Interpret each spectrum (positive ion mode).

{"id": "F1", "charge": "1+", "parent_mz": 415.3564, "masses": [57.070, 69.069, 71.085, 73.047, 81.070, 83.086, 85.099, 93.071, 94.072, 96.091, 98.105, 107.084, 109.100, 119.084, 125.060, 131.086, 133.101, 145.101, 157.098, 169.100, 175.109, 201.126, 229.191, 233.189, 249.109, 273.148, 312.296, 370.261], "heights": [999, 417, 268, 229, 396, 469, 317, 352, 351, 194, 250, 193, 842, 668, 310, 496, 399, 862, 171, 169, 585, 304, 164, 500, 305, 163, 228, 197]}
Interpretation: Ion formula C28H47O2+; adduct and structure open. Confidence 0.91. Retention 15.5 min.
Fragment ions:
  57.070 = C4H9+
  69.069 = C5H9+
  71.085 = C5H11+
  81.070 = C6H9+
  83.086 = C6H11+
  109.100 = C8H13+
  125.060 = C7H9O2+
  131.086 = C10H11+
  133.101 = C10H13+
  145.101 = C11H13+
  169.100 = C13H13+
  233.189 = C16H25O+ (loss of C12H22O)
Structure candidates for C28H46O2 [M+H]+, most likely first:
  C=C1C(=CC=C2CCCC3(C)C2CCC3C(C)CCC(C)C(C)C)CC(O)CC1O 20%
  other 80%

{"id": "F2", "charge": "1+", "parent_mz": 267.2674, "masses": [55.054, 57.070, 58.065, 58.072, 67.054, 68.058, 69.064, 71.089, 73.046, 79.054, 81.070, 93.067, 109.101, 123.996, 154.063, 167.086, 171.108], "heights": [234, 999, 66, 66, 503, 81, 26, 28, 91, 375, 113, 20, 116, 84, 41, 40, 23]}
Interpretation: Ion formula C18H35O+; adduct and structure open. Confidence 1.00. Retention 14.4 min.
Fragment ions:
  55.054 = C4H7+
  57.070 = C4H9+
  67.054 = C5H7+
  79.054 = C6H7+ (loss of C12H28O)
  81.070 = C6H9+ (loss of C12H26O)
  109.101 = C8H13+ (loss of C10H22O)

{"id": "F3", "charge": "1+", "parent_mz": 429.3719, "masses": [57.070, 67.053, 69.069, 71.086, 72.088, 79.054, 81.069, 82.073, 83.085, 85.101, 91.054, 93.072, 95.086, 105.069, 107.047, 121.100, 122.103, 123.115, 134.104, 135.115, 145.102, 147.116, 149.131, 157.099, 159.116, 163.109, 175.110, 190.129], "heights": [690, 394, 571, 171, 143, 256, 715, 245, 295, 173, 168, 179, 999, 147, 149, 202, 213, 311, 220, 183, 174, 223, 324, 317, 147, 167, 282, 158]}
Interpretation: Likely formula C29H48O2 ([M+H]+, ion C29H49O2+). Confidence 0.91. Retention 16.2 min.
Fragment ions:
  57.070 = C4H9+
  69.069 = C5H9+
  71.086 = C5H11+
  79.054 = C6H7+
  81.069 = C6H9+
  83.085 = C6H11+
  85.101 = C6H13+
  91.054 = C7H7+
  95.086 = C7H11+
  105.069 = C8H9+
  145.102 = C11H13+
  147.116 = C11H15+
  159.116 = C12H15+
Structure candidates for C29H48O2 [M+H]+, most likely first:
  CCC(CCC(C)C1CCC2C3C(=O)C=C4CC(O)CCC4(C)C3CCC12C)C(C)C 46%
  Stigmastane-3,6-dione, CCC(CCC(C)C1CCC2C3CC(=O)C4CC(=O)CCC4(C)C3CCC12C)C(C)C 8%
  CCC(CCC(C)C1CCC2C3C(C=O)=C4CC(O)CCC4(C)C3CCC12C)C(C)C 4%
  CCC(CCC(C)C1CCC2C3C(=O)C(=O)C4CCCCC4(C)C3CCC12C)C(C)C 3%
  other 39%

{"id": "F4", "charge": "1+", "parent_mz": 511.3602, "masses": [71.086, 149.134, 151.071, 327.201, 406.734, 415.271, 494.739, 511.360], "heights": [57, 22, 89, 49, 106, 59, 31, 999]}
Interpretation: Unassigned. Retention 14.6 min.

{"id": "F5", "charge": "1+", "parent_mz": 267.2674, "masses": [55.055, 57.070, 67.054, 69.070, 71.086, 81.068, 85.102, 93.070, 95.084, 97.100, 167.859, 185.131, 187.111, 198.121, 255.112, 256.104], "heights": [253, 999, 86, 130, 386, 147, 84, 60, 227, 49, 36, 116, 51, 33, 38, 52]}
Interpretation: Ion formula C18H35O+; adduct and structure open. Class: Fatty Acyls. Confidence 1.00. Retention 14.4 min.
Fragment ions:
  55.055 = C4H7+
  57.070 = C4H9+
  67.054 = C5H7+
  69.070 = C5H9+ (loss of C13H26O)
  71.086 = C5H11+ (loss of C13H24O)
  85.102 = C6H13+ (loss of C12H22O)
  93.070 = C7H9+ (loss of C11H26O)
  95.084 = C7H11+ (loss of C11H24O)
  97.100 = C7H13+ (loss of C11H22O)

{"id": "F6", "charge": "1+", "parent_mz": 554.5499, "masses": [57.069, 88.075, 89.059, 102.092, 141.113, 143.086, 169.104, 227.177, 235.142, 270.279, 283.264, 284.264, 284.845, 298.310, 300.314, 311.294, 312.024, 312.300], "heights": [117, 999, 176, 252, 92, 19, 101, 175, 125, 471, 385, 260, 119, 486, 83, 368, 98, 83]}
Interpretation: Ion formula C35H72NO3+; adduct and structure open. Confidence 0.99. Retention 15.8 min.
Fragment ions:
  270.279 = C17H36NO+
  283.264 = C18H35O2+
  298.310 = C19H40NO+
  311.294 = C20H39O2+

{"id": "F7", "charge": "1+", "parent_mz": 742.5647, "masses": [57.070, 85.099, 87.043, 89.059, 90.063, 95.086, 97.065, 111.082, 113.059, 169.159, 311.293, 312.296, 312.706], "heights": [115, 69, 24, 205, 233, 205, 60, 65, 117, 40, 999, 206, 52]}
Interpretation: Likely formula C38H76O12 ([M+NH4]+, ion C38H80NO12+). Confidence 0.92. Retention 14.9 min.
Fragment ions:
  57.070 = C4H9+
  89.059 = C4H9O2+
  95.086 = C7H11+
  97.065 = C6H9O+
  113.059 = C6H9O2+
  169.159 = C11H21O+
  311.293 = C20H39O2+
Structure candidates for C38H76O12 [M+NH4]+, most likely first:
  CCCCCCCCCCCCCCCCCC(=O)OCCOCCOCCOCCOCCOCCOCCOCCOCCOCCO 50%
  other 50%

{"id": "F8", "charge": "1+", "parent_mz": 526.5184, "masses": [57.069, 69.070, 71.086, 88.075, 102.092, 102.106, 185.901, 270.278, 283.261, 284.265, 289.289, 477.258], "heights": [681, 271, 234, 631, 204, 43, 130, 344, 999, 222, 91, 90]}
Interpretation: Ion formula C33H68NO3+; adduct and structure open. Confidence 0.98. Retention 14.7 min.
Fragment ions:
  57.069 = C4H9+
  69.070 = C5H9+
  71.086 = C5H11+
  270.278 = C17H36NO+
  283.261 = C18H35O2+
  289.289 = C21H37+

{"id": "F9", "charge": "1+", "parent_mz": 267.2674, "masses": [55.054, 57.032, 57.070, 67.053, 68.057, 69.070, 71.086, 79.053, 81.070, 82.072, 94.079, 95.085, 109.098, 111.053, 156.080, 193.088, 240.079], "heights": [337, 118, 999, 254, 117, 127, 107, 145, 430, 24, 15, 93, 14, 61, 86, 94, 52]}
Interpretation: Ion formula C18H35O+; adduct and structure open. Confidence 1.00. Retention 14.4 min.
Fragment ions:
  55.054 = C4H7+
  57.032 = C3H5O+
  57.070 = C4H9+
  67.053 = C5H7+
  69.070 = C5H9+ (loss of C13H26O)
  71.086 = C5H11+ (loss of C13H24O)
  79.053 = C6H7+ (loss of C12H28O)
  81.070 = C6H9+ (loss of C12H26O)
  95.085 = C7H11+ (loss of C11H24O)

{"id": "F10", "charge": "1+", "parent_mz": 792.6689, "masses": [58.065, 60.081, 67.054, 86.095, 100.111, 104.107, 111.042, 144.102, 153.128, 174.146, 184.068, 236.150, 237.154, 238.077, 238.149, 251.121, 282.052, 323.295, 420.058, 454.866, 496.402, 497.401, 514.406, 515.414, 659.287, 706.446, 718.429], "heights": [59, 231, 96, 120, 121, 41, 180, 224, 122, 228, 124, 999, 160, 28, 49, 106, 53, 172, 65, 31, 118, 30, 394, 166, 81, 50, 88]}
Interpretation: [M+H]+ of DGTS 38:2, C48H89NO7 (rule-based lipid annotation). Retention 15.2 min.
Fragment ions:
  58.065 = C3H8N+
  67.054 = C5H7+
  100.111 = C6H14N+
  144.102 = C7H14NO2+
  153.128 = C10H17O+
  236.150 = C10H22NO5+
  323.295 = C21H39O2+
  496.402 = C29H54NO5+
  514.406 = C29H56NO6+

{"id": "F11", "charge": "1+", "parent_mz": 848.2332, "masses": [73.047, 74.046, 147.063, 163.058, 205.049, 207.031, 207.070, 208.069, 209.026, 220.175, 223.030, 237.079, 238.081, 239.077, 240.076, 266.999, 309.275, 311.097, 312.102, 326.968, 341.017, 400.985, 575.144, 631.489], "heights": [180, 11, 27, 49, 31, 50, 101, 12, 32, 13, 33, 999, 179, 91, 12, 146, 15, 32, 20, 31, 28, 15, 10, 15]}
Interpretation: Not annotated. Retention 16.2 min.

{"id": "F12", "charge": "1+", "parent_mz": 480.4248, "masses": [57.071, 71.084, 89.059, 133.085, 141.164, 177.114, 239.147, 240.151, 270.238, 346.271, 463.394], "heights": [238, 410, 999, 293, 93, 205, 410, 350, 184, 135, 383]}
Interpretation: Likely formula C26H54O6 ([M+NH4]+, ion C26H58NO6+). Confidence 0.93. Retention 14.5 min.
Fragment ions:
  57.071 = C4H9+
  71.084 = C5H11+
  141.164 = C10H21+
Structure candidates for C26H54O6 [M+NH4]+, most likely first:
  2-[2-[2-[2-(2-hexadecoxyethoxy)ethoxy]ethoxy]ethoxy]ethanol, CCCCCCCCCCCCCCCCOCCOCCOCCOCCOCCO 48%
  other 52%

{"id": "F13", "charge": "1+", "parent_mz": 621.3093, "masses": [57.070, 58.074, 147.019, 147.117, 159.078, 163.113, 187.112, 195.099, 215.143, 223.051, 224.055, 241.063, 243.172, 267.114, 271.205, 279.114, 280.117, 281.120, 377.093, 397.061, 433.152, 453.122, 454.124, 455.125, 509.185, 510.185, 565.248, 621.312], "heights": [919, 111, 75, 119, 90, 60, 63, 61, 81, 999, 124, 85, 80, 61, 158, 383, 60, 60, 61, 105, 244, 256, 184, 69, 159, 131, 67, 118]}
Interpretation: Likely formula C33H50O7P2 ([M+H]+, ion C33H51O7P2+). Confidence 0.91. Retention 16.0 min.
Fragment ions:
  57.070 = C4H9+
  147.117 = C11H15+
  163.113 = C11H15O+
  187.112 = C13H15O+
  215.143 = C15H19O+
  223.051 = C11H12O3P+
  241.063 = C11H14O4P+
  267.114 = C14H20O3P+
  271.205 = C19H27O+
  279.114 = C15H20O3P+
  377.093 = C15H23O7P2+
  397.061 = C17H19O7P2+
  433.152 = C19H31O7P2+ (loss of C14H20)
  453.122 = C21H27O7P2+ (loss of C12H24)
  509.185 = C25H35O7P2+ (loss of C8H16)
  565.248 = C29H43O7P2+ (loss of C4H8)
  621.312 = C33H51O7P2+ (precursor)
Structure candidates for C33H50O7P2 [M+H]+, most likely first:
  CC(C)(C)c1ccc(OP2OCC3(CO2)COP(=O)(Oc2ccc(C(C)(C)C)cc2C(C)(C)C)OC3)c(C(C)(C)C)c1 30%
  other 70%

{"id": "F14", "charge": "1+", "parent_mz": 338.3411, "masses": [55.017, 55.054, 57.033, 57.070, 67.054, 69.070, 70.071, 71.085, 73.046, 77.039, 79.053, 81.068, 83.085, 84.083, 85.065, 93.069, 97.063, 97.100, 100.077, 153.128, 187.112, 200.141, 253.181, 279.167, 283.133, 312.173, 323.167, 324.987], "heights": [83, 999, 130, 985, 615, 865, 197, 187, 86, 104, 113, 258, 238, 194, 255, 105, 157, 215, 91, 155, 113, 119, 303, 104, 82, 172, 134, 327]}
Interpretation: Ion formula C22H44NO+; adduct and structure open. Confidence 0.98. Retention 15.9 min.
Fragment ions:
  55.017 = C3H3O+
  55.054 = C4H7+
  57.033 = C3H5O+
  57.070 = C4H9+
  67.054 = C5H7+
  69.070 = C5H9+
  71.085 = C5H11+
  77.039 = C6H5+
  83.085 = C6H11+
  85.065 = C5H9O+
  93.069 = C7H9+
  153.128 = C10H17O+ (loss of C12H27N)

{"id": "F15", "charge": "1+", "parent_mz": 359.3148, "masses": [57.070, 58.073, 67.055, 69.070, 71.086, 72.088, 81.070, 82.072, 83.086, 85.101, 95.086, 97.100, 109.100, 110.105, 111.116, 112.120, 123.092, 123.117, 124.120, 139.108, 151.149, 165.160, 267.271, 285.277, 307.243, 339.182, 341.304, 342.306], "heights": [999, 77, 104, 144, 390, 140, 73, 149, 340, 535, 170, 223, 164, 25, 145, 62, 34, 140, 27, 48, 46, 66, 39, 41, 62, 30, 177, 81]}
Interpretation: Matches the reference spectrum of MG 18:0: C21H42O4, ion [M+H]+. Branching and the place of the chain on the backbone are not determined. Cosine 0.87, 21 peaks. Retention 14.3 min.
Fragment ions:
  57.070 = C4H9+
  67.055 = C5H7+
  69.070 = C5H9+
  71.086 = C5H11+
  81.070 = C6H9+
  83.086 = C6H11+
  85.101 = C6H13+
  95.086 = C7H11+
  109.100 = C8H13+
  111.116 = C8H15+
  123.117 = C9H15+
  285.277 = C18H37O2+ (loss of C3H6O2)
  341.304 = C21H41O3+ (loss of H2O)

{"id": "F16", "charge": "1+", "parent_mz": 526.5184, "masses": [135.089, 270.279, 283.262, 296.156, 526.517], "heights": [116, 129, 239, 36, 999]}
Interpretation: Ion formula C33H68NO3+; adduct and structure open. Confidence 0.92. Retention 14.8 min.
Fragment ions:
  270.279 = C17H36NO+
  283.262 = C18H35O2+
  526.517 = C33H68NO3+ (precursor)
Structure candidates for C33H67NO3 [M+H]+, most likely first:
  N-(2-hydroxyethyl)-N-(2-hydroxypentadecyl)hexadecanamide, CCCCCCCCCCCCCCCC(=O)N(CCO)CC(O)CCCCCCCCCCCCC 15%
  N-(2,3-dihydroxypropyl)-N-tetradecylhexadecanamide, CCCCCCCCCCCCCCCC(=O)N(CCCCCCCCCCCCCC)CC(O)CO 5%
  other 80%

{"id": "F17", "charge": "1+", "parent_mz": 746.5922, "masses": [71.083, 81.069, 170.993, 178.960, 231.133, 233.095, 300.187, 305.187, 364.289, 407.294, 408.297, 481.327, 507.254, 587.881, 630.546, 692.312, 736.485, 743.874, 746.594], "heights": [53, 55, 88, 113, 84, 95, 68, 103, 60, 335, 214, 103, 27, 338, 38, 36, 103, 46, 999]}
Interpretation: Unknown. Retention 14.4 min.

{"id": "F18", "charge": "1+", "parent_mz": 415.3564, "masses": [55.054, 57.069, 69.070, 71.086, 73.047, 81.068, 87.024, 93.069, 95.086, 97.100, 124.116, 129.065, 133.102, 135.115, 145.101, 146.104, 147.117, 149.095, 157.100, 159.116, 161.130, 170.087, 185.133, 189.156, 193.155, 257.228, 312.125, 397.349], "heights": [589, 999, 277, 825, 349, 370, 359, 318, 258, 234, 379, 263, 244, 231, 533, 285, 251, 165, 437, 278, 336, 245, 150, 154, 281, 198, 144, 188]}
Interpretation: Ion formula C28H47O2+; adduct and structure open. Confidence 0.90. Retention 15.6 min.
Fragment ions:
  55.054 = C4H7+
  57.069 = C4H9+
  69.070 = C5H9+
  71.086 = C5H11+
  93.069 = C7H9+
  95.086 = C7H11+
  97.100 = C7H13+
  145.101 = C11H13+
  147.117 = C11H15+
  149.095 = C10H13O+
  157.100 = C12H13+
  159.116 = C12H15+
  185.133 = C14H17+

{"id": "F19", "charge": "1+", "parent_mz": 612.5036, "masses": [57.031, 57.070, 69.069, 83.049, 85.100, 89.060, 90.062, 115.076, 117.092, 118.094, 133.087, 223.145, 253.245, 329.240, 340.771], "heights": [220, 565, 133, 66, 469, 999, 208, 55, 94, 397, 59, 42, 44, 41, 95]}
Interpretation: Likely formula C32H66O9 ([M+NH4]+, ion C32H70NO9+). Class: Organooxygen compounds. Confidence 0.91. Retention 14.4 min.
Fragment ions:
  57.070 = C4H9+
  69.069 = C5H9+
  83.049 = C5H7O+
  115.076 = C6H11O2+
  117.092 = C6H13O2+
Structure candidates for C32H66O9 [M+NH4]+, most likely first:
  CCCCCCCCCCCCCCCCOCCOCCOCCOCCOCCOCCOCCOCCO 46%
  CCCCCCCCCCCCOCCOCCOCCOCCOCCOCCOCCOCCOCCCC 10%
  CCCCCCCCOCCOCCOCCOCCOCCOCCOCCOCCOCCCCCCCC 5%
  CCCCCCCCCCOCCOCCOCCOCCOCCOCCOCCOCCOCCCCCC 5%
  other 34%

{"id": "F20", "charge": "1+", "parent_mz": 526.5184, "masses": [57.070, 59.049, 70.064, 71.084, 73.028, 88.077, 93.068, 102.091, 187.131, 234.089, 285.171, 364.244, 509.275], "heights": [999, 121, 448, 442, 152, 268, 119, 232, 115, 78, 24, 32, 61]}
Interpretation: Ion formula C33H68NO3+; adduct and structure open. Confidence 0.96. Retention 14.8 min.
Fragment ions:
  57.070 = C4H9+
  59.049 = C3H7O+
  73.028 = C3H5O2+
  187.131 = C10H19O3+

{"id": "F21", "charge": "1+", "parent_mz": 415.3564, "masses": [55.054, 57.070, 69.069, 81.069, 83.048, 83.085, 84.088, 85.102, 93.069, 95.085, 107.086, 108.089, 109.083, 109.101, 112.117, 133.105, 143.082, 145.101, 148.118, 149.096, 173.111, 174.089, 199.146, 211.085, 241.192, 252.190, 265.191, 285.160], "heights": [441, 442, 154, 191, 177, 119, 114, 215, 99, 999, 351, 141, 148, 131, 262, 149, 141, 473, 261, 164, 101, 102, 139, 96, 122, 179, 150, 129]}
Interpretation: Ion formula C28H47O2+; adduct and structure open. Confidence 0.92. Retention 15.4 min.
Fragment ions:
  55.054 = C4H7+
  57.070 = C4H9+
  69.069 = C5H9+
  81.069 = C6H9+
  83.048 = C5H7O+
  83.085 = C6H11+
  93.069 = C7H9+
  95.085 = C7H11+
  107.086 = C8H11+
  109.101 = C8H13+
  145.101 = C11H13+
  149.096 = C10H13O+

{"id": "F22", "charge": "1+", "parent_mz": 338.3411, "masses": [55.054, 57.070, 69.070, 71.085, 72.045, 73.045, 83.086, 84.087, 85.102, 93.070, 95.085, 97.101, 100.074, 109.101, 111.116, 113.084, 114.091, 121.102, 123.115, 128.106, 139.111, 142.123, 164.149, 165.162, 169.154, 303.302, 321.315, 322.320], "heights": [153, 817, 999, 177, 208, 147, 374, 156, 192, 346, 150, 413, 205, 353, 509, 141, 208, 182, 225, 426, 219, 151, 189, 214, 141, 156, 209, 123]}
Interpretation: Ion formula C22H44NO+; adduct and structure open. Confidence 0.99. Retention 15.9 min.
Fragment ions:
  55.054 = C4H7+
  57.070 = C4H9+
  69.070 = C5H9+
  71.085 = C5H11+
  72.045 = C3H6NO+
  83.086 = C6H11+
  85.102 = C6H13+
  93.070 = C7H9+
  95.085 = C7H11+
  97.101 = C7H13+
  109.101 = C8H13+
  111.116 = C8H15+
  114.091 = C6H12NO+
  121.102 = C9H13+
  128.106 = C7H14NO+
  139.111 = C9H15O+ (loss of C13H29N)
  142.123 = C8H16NO+ (loss of C14H28)
  303.302 = C22H39+ (loss of H2O + NH3)
  321.315 = C22H41O+ (loss of NH3)

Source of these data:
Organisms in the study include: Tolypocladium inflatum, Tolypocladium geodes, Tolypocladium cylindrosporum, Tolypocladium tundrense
MS platform: 6545 Q-TOF LC/MS
Preparation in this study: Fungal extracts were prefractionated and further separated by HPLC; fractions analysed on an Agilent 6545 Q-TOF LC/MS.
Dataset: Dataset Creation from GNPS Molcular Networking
